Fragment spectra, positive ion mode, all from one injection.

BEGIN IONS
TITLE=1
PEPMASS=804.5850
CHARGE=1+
804.5898 100 C47H83NO7P+ (precursor)
786.5739 1 C47H81NO6P+ loss of H2O
746.5860 6 C45H81NO5P+ loss of C2H2O2
663.5674 10
605.5477 5 C39H73O4+
538.3268 1 C29H49NO6P+
510.2946 1 C27H45NO6P+
418.3060 7 C22H45NO4P+
416.2914 1
415.3192 13 C27H43O3+
391.3188 1 C25H43O3+
390.2750 6 C20H41NO4P+
389.3037 3 C25H41O3+
387.2878 13 C25H39O3+
184.0725 2 C5H15NO4P+
END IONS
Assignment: Ion formula C47H83NO7P+; adduct and structure open. Likely class: Glycerophospholipids. Eluted at 437 s.

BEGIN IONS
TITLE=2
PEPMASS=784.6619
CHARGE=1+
784.6525 55
766.6516 100 C46H88NO7+ loss of H2O
643.5950 5
622.6115 7
604.6006 45 C40H78NO2+
586.5897 13 C40H76NO+
264.2683 19 C18H34N+
END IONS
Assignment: [M+H]+ of C46H89NO8. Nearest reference: HexCer 18:1;O2/22:0; the fit is partial. Eluted at 469 s.

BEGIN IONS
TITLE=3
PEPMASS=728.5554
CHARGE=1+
728.5519 100 C41H79NO7P+ (precursor)
710.5444 6 C41H77NO6P+ loss of H2O
587.5355 50 C39H71O3+
462.2968 11 C23H45NO6P+
390.2746 71 C20H41NO4P+
365.3035 10
364.2579 5
339.2871 98 C21H39O3+
END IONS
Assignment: C41H78NO7P, [M+H]+: PE O-36:3 or an isomer (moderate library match). Eluted at 428 s.

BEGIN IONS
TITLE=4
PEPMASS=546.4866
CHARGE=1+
546.4858 100 C35H64NO3+ (precursor)
529.4539 3
473.3959 5 C31H53O3+ loss of C4H11N
263.1638 66 C16H23O3+
221.1522 38 C14H21O2+
207.1016 9 C12H15O3+
165.0907 21 C10H13O2+
153.0901 3 C9H13O2+
END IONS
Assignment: Ion formula C35H64NO3+; adduct and structure open. Likely class: Prenol lipids. Eluted at 481 s.

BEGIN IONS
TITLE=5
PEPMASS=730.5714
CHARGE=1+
730.5675 100 C41H81NO7P+ (precursor)
712.5578 4
589.5520 33 C39H73O3+
462.2952 7
392.2905 45 C20H43NO4P+
367.3191 21 C23H43O3+
364.2599 9
341.3037 3 C21H41O3+
339.2881 71 C21H39O3+
313.2723 3 C19H37O3+
307.2979 4 C21H39O+
END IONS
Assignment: Level 3: C41H80NO7P | [M+H]+ | PE O-36:2 or isomer. Belongs to ether phosphatidylethanolamine. Eluted at 456 s.

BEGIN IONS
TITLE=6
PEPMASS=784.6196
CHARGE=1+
784.6132 100 C45H87NO7P+ (precursor)
766.6078 1
643.5963 15
516.3397 2
474.3702 3
472.3522 2
446.3370 4
421.3643 1
395.3492 3 C25H47O3+
393.3342 24 C25H45O3+
392.2891 12 C24H40O4+•
390.2744 2 C20H41NO4P+
339.2879 5
313.2727 2
311.2566 3
END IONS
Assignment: [M+H]+ of C45H86NO7P. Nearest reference: PE O-40:3; the fit is partial. Only the total of carbons and double bonds is known. Eluted at 489 s.

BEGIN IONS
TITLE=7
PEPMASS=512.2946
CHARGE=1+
512.2921 16 C23H47NO9P+ (precursor)
495.3896 8
494.2806 9
327.2043 7
313.2733 100 C19H37O3+
END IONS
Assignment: Ion formula C23H47NO9P+; adduct and structure open. Likely class: Glycerophospholipids. Eluted at 410 s.

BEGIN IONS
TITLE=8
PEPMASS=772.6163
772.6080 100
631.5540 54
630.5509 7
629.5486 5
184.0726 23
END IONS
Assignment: Not annotated. Eluted at 426 s.

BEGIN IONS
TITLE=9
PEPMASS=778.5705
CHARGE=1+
778.5750 100 C45H81NO7P+ (precursor)
760.5644 1 C45H79NO6P+ loss of H2O
637.5515 13
510.2956 3 C27H45NO6P+
418.3084 2
392.2920 15
387.2888 31 C25H39O3+
361.2731 2 C23H37O3+
184.0732 2 C5H15NO4P+
END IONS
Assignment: Ion formula C45H81NO7P+; adduct and structure open. Likely class: Glycerophospholipids. Eluted at 439 s.

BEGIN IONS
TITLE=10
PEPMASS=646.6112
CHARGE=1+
646.6071 32 C42H80NO3+ (precursor)
629.5489 5
628.5987 100 C42H78NO2+ loss of H2O
610.5898 12 C42H76NO+ loss of 2 H2O
282.2787 6 C18H36NO+
264.2681 31 C18H34N+
262.2520 12 C18H32N+
END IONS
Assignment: [M+H]+ of Cer 42:3;O2, C42H79NO3 (rule-based lipid annotation). Eluted at 481 s.

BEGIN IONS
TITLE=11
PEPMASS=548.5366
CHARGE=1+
548.5380 100 C36H70NO2+ (precursor)
530.5260 13 C36H68NO+ loss of H2O
518.5283 5 C35H68NO+ loss of CH2O
282.2787 14 C18H36NO+
264.2678 70 C18H34N+
252.2675 9 C17H34N+
END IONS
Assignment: Ion formula C36H70NO2+; adduct and structure open. Likely class: Sphingolipids. Eluted at 443 s.

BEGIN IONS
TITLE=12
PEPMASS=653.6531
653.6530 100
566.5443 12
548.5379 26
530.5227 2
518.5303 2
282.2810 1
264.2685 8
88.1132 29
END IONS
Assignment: No annotation. Eluted at 446 s.

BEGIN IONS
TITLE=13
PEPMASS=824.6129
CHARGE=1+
683.5923 100 C45H79O4+
184.0728 84 C5H15NO4P+
END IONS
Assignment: Ion formula C47H87NO8P+; adduct and structure open. Likely class: Glycerophospholipids. Eluted at 465 s.

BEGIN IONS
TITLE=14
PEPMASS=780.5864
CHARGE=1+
780.5818 100 C45H83NO7P+ (precursor)
762.5706 4
639.5669 26 C43H75O3+
512.3108 7 C27H47NO6P+
392.2906 38 C20H43NO4P+
389.3030 66 C25H41O3+
307.2979 3 C21H39O+
END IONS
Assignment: [M+H]+ of PE O-40:5, C45H82NO7P; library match, given at the level the spectrum supports. Sum composition; the individual chains are not resolved. Eluted at 456 s.

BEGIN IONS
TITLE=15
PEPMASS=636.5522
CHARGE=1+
636.5522 69 C39H74NO5+ (precursor)
619.5278 33 C39H71O5+ loss of NH3
601.5161 100 C39H69O4+ loss of H2O + NH3
363.2870 26 C23H39O3+
313.2733 35 C19H37O3+
289.2529 8 C20H33O+
END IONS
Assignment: Level 3: DG 16:0_20:3 | C39H70O5 | [M+NH4]+. Eluted at 464 s.

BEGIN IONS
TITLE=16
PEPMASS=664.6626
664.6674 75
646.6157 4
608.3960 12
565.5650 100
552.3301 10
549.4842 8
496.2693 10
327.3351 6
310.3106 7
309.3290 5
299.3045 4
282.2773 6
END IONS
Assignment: No confident match or formula. Eluted at 462 s.

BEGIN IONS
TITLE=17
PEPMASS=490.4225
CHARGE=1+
490.4221 32 C31H56NO3+ (precursor)
473.3959 91
431.3878 26 C29H51O2+ loss of C2H5NO
413.3764 5
207.1001 100 C12H15O3+
195.1010 7 C11H15O3+
165.0902 31 C10H13O2+
153.0907 6 C9H13O2+
149.0957 9 C10H13O+
147.0802 8 C10H11O+
135.0800 5 C9H11O+
END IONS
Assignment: [M+NH4]+ of C31H52O3. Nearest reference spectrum alpha-TOCHOPHERYL ACETATE, CC(=O)Oc1c(C)c(C)c2c(c1C)CCC(C)(CCCC(C)CCCC(C)CCCC(C)C)O2; the fit is partial, so an isomer is as likely. Chain isomers are possible. Eluted at 425 s.

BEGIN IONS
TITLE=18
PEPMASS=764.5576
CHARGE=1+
764.5569 100 C44H79NO7P+ (precursor)
746.5471 1 C44H77NO6P+ loss of H2O
623.5351 9
579.5311 15 C37H71O4+
565.5493 1
510.2961 2 C27H45NO6P+
387.2889 26 C25H39O3+
378.2761 11
361.2712 2 C23H37O3+
184.0727 4 C5H15NO4P+
END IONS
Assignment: Ion formula C44H79NO7P+; adduct and structure open. Likely class: Glycerophospholipids. Eluted at 416 s.

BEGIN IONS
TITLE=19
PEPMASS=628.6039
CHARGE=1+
628.6035 100 C42H78NO2+ (precursor)
626.6055 1
610.6006 3
610.5741 2
593.5551 1
593.5354 3
439.3797 2
411.3494 1
327.2921 1
307.3100 5
282.2847 1
280.2674 1
280.2475 1
279.2780 12
264.2672 15 C18H34N+
262.2512 12 C18H32N+
252.2677 2 C17H34N+
250.2511 2 C17H32N+
END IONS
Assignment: Fragments are those of a ceramide. Mass fits Cer 42:3;O2, C42H79NO3, as [M+H-H2O]+. Sum composition; the individual chains are not resolved. Eluted at 487 s.

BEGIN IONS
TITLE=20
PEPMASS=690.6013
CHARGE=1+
690.6010 100 C43H80NO5+ (precursor)
673.5742 44 C43H77O5+ loss of NH3
655.5607 55 C43H75O4+ loss of H2O + NH3
575.5069 18 C40H65NO+•
549.4912 3
417.3325 9
391.3188 10 C25H43O3+
389.3044 8 C25H41O3+
367.3255 2
341.3039 9 C21H41O3+
339.2890 12 C21H39O3+
317.2729 3
315.2644 5
313.2753 8
END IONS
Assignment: Ion formula C43H80NO5+; adduct and structure open. Likely class: Glycerolipids. Eluted at 498 s.

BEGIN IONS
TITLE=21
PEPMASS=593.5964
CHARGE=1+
593.5932 100 C38H77N2O2+ (precursor)
575.5841 2 C38H75N2O+ loss of H2O
327.3353 20 C20H43N2O+
310.3092 37 C20H40NO+
309.3248 19 C20H41N2+
END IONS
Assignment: Ion formula C38H77N2O2+; adduct and structure open. Likely class: Fatty Acyls. Eluted at 489 s.

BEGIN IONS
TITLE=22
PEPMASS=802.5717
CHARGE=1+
802.5834 100
784.5631 1 C47H79NO6P+ loss of H2O
744.5828 13 C46H81O5P+•
661.5526 7
536.3119 1 C29H47NO6P+
442.3047 2
413.3028 16
390.2758 8 C20H41NO4P+
387.2874 1 C25H39O3+
361.2721 2 C23H37O3+
185.0759 1
184.0726 6 C5H15NO4P+
END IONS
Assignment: Ion formula C47H81NO7P+; adduct and structure open. Likely class: Glycerophospholipids. Eluted at 418 s.

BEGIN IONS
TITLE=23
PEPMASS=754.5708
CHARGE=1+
754.5698 100 C43H81NO7P+ (precursor)
736.5597 2 C43H79NO6P+ loss of H2O
613.5533 20 C41H73O3+
514.3276 3 C27H49NO6P+
486.2952 2 C25H45NO6P+
392.2924 14
391.3199 38 C25H43O3+
364.2609 16
363.2884 26 C23H39O3+
END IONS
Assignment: C43H81NO7P+; most likely C43H80NO7P as [M+H]+. No structure assigned. Likely class: Glycerophospholipids. Eluted at 447 s.

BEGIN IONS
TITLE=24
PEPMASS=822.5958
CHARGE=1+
681.5785 78
554.3560 5 C30H53NO6P+
184.0731 100 C5H15NO4P+
END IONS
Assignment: Ion formula C47H85NO8P+; adduct and structure open. Likely class: Glycerophospholipids. Eluted at 444 s.

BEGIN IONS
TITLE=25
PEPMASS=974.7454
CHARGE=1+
974.7411 100 C54H104NO13+ (precursor)
956.7333 62 C54H102NO12+ loss of H2O
914.6549 13
816.7010 3 C51H94NO6+
812.7036 3
650.6494 9
632.6301 58 C42H82NO2+
614.6193 8 C42H80NO+
614.6002 3
264.2693 6 C18H34N+
END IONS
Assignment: C54H104NO13+; most likely C54H103NO13 as [M+H]+. No structure assigned. Likely class: Sphingolipids. Eluted at 488 s.

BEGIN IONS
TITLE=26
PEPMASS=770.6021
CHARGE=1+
770.5961 100 C44H85NO7P+ (precursor)
629.5378 25
628.5345 3
627.5302 2 C41H71O4+
184.0720 23 C5H15NO4P+
END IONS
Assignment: Level 3: PC O-36:3 | C44H84NO7P | [M+H]+. Eluted at 405 s.

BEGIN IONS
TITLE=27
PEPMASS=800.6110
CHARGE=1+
659.5931 100 C43H79O4+
184.0723 29 C5H15NO4P+
END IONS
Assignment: Ion formula C45H87NO8P+; adduct and structure open. Eluted at 475 s.

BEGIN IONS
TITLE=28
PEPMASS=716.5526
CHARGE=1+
716.5557 100 C40H79NO7P+ (precursor)
698.5323 2
575.5344 13
462.2977 2 C23H45NO6P+
404.2924 3 C21H43NO4P+
390.2740 2 C20H41NO4P+
378.2743 15 C19H41NO4P+
364.2616 2
353.3046 4 C22H41O3+
339.2878 29 C21H39O3+
327.2881 3 C20H39O3+
325.2718 1 C20H37O3+
313.2737 5 C19H37O3+
293.2850 1 C20H37O+
END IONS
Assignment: C40H79NO7P+; most likely C40H78NO7P as [M+H]+. No structure assigned. Likely class: Glycerophospholipids. Eluted at 439 s.

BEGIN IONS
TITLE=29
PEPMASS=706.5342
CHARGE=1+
706.5347 100 C38H77NO8P+ (precursor)
565.5175 55 C36H69O4+
184.0732 16 C5H15NO4P+
END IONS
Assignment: Ion formula C38H77NO8P+; adduct and structure open. Likely class: Glycerophospholipids. Eluted at 413 s.

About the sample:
Sample origin: Homo sapiens
Material: cultured cells
Genotype: ACADM knockdown (shACADM4)
Strain: GSC 8-11
Title: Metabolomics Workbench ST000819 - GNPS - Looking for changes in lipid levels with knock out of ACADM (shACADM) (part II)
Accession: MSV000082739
